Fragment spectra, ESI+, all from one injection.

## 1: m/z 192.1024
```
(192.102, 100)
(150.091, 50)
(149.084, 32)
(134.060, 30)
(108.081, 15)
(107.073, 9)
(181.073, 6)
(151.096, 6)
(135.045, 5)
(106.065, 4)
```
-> Composition C11H14NO2+; not identified further. Confidence 1.00. RT 148 s.
Assigned peaks: m/z 106.065 C7H8N+ (C4H6O2 lost); m/z 107.073 C7H9N+•; m/z 108.081 C7H10N+ (C4H4O2 lost); m/z 134.060 C8H8NO+ (C3H6O lost); m/z 135.045 C8H7O2+ (C3H7N lost); m/z 149.084 C9H11NO+•; m/z 150.091 C9H12NO+ (C2H2O lost); m/z 192.102 C11H14NO2+ precursor

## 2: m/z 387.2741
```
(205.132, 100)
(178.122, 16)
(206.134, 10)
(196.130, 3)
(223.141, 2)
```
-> Composition C20H36N4NaO2+; not identified further. Confidence 0.98. RT 221 s.
Assigned peaks: m/z 178.122 C11H16NO+; m/z 205.132 C10H18N2NaO+

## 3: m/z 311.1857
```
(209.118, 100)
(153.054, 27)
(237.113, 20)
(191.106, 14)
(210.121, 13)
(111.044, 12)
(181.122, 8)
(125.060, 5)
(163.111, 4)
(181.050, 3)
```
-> Likely formula C17H26O5 ([M+H]+, ion C17H27O5+). Confidence 0.90. RT 327 s.
Assigned peaks: m/z 111.044 C6H7O2+; m/z 125.060 C7H9O2+; m/z 153.054 C8H9O3+; m/z 181.122 C11H17O2+; m/z 191.106 C12H15O2+; m/z 209.118 C12H17O3+; m/z 237.113 C13H17O4+ (C4H10O lost)

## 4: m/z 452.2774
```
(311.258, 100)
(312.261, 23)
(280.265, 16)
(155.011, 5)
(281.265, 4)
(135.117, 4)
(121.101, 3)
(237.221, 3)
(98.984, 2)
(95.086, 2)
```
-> Fragments are those of a lysophosphatidylethanolamine. Mass fits LPE 16:1, C21H42NO7P, as [M+H]+. RT 365 s.
Assigned peaks: m/z 155.011 C3H8O5P+; m/z 311.258 C19H35O3+

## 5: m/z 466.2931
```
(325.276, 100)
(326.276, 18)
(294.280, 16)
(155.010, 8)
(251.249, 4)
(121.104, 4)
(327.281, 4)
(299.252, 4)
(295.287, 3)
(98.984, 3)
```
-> Fragments are those of a lysophosphatidylethanolamine. Mass fits LPE 17:1, C22H44NO7P, as [M+H]+. RT 380 s.
Assigned peaks: m/z 155.010 C3H8O5P+; m/z 294.280 C19H36NO+

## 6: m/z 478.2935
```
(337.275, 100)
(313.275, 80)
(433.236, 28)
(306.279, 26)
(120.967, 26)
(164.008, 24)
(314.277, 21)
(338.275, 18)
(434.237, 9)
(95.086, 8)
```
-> Fragments are those of a lysophosphatidylethanolamine. Mass fits LPE 18:2, C23H44NO7P, as [M+H]+. The chain is known only by its carbons and double bonds. RT 382 s.
Assigned peaks: m/z 95.086 C7H11+; m/z 306.279 C20H36NO+; m/z 313.275 C19H37O3+; m/z 337.275 C21H37O3+; m/z 433.236 C21H38O7P+ (C2H7N lost)

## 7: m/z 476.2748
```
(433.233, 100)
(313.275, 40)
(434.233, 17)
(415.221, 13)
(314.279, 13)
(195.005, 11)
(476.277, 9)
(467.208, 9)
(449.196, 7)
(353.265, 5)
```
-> Level 3: C21H44NO7P | [M+Na]+ | LPE 16:0 or isomer. Compound class: lysophosphatidylethanolamine. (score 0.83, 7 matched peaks). RT 386 s.
Assigned peaks: m/z 313.275 C19H37O3+; m/z 353.265 C19H38NaO4+; m/z 415.221 C19H37NaO6P+ (C2H7NO lost); m/z 433.233 C19H39NaO7P+ (C2H5N lost); m/z 476.277 C21H44NNaO7P+ precursor

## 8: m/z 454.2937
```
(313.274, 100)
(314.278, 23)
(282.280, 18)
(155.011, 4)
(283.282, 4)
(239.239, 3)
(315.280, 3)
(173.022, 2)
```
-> Lipid: LPE 16:0 (C21H44NO7P, [M+H]+). RT 389 s.
Assigned peaks: m/z 155.011 C3H8O5P+; m/z 282.280 C18H36NO+; m/z 313.274 C19H37O3+

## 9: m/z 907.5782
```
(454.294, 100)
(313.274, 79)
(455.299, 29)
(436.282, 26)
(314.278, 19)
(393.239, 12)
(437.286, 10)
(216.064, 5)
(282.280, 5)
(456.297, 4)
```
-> Composition C42H89N2O14P2+; not identified further. Likely class: Glycerophospholipids. Confidence 1.00. RT 390 s.
Assigned peaks: m/z 216.064 C5H15NO6P+; m/z 282.280 C18H36NO+; m/z 313.274 C19H37O3+

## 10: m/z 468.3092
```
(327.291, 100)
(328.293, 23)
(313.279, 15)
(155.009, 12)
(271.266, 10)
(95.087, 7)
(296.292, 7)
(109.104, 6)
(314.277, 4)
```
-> Fragments are those of a lysophosphatidylethanolamine. Mass fits LPE 17:0, C22H46NO7P, as [M+H]+. RT 394 s.
Assigned peaks: m/z 327.291 C20H39O3+

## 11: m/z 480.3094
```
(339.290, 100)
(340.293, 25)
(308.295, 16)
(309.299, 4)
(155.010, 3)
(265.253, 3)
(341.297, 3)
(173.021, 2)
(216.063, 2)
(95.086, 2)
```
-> Fragments are those of a lysophosphatidylethanolamine. Mass fits LPE 18:1, C23H46NO7P, as [M+H]+. RT 397 s.
Assigned peaks: m/z 308.295 C20H38NO+; m/z 339.290 C21H39O3+

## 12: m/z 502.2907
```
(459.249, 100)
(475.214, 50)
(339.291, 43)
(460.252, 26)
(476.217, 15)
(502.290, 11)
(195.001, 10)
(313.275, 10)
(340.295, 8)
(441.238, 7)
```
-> Likely formula C23H46NO7P ([M+Na]+, ion C23H46NNaO7P+). Likely class: Glycerophospholipids. Confidence 0.95. RT 400 s.
Assigned peaks: m/z 313.275 C19H37O3+; m/z 339.291 C21H39O3+; m/z 441.238 C21H39NaO6P+ (C2H7NO lost); m/z 459.249 C21H41NaO7P+ (C2H5N lost); m/z 502.290 C23H46NNaO7P+ precursor

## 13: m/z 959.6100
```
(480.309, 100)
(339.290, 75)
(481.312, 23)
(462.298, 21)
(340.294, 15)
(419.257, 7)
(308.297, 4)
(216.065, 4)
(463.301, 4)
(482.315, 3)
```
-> Composition C46H93N2O14P2+; not identified further. Likely class: Glycerophospholipids. Confidence 0.97. RT 400 s.
Assigned peaks: m/z 339.290 C21H39O3+

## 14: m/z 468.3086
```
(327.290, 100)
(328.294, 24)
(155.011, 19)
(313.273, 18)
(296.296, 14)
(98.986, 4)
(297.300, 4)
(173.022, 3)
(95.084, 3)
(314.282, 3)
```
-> Lipid: LPE 17:0 (C22H46NO7P, [M+H]+). RT 401 s.
Assigned peaks: m/z 155.011 C3H8O5P+; m/z 296.296 C19H38NO+; m/z 313.273 C19H37O3+; m/z 327.290 C20H39O3+

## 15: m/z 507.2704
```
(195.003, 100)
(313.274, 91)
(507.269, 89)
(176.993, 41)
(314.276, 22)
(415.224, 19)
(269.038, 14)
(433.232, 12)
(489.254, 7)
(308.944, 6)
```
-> Lipid LPG 16:0 (C22H45O9P, [M+Na]+); chains and positions are not fixed. Confidence 0.90. RT 402 s.
Assigned peaks: m/z 176.993 C3H7NaO5P+; m/z 195.003 C3H9NaO6P+; m/z 313.274 C19H37O3+; m/z 507.269 C22H45NaO9P+ precursor

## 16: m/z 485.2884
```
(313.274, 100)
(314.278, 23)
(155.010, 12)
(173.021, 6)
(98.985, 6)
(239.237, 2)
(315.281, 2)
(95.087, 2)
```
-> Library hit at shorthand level: LPG 16:0 | C22H45O9P | [M+H]+. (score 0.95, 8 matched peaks). RT 404 s.
Assigned peaks: m/z 155.010 C3H8O5P+; m/z 173.021 C3H10O6P+; m/z 239.237 C16H31O+; m/z 313.274 C19H37O3+

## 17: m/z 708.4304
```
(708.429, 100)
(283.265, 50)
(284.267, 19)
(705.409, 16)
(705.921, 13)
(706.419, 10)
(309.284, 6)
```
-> Formula C41H51F2N9 ([M+H]+), rings plus double bonds: 20. No structure assigned. RT 445 s.

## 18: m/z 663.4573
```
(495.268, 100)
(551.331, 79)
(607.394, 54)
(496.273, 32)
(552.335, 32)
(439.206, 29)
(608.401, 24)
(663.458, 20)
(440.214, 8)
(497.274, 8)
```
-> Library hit: Tris(2,4-di-tert-butylphenyl)phosphate; C42H63O4P; [M+H]+; CC(C)(C)c1cc(C(C)(C)C)ccc1OP(=O)(Oc1ccc(C(C)(C)C)cc1C(C)(C)C)Oc1ccc(C(C)(C)C)cc1C(C)(C)C. Belongs to Organic phosphoric acids and derivatives. RT 679 s.
Assigned peaks: m/z 495.268 C30H40O4P+; m/z 551.331 C34H48O4P+; m/z 607.394 C38H56O4P+ (C4H8 lost); m/z 608.401 C38H57O4P+•; m/z 663.458 C42H64O4P+ precursor

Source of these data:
Sample origin: Leptospira
MS platform: maXis
Medium: medium with vitamin B12
Method: C18 LC-MS/MS positive mode, maXis
Strain: Paris
Data set: Leptospira-media-test
